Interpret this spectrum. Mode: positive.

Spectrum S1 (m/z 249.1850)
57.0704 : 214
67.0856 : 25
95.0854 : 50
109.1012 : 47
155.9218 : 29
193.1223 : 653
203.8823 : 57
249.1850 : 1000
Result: C16H25O2+; most likely C16H24O2 as [M+H]+. No structure assigned. Elutes at 10.5 min.
Peaks: 57.0704 = C4H9+ | 95.0854 = C7H11+ | 109.1012 = C8H13+ | 193.1223 = C12H17O2+ (C4H8 lost) | 249.1850 = C16H25O2+ precursor
Candidates for C16H24O2 [M+H]+, with the chance of each: 3',5'-Bis(tert-butyl)-4'-hydroxyacetophenone, CC(=O)c1cc(C(C)(C)C)c(O)c(C(C)(C)C)c1 (28%) | something else (72%)

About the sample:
Acquired on: Q Exactive
Method: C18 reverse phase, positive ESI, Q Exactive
Run type: blank
Dataset: ABX 3D Mouse Plates 17-21
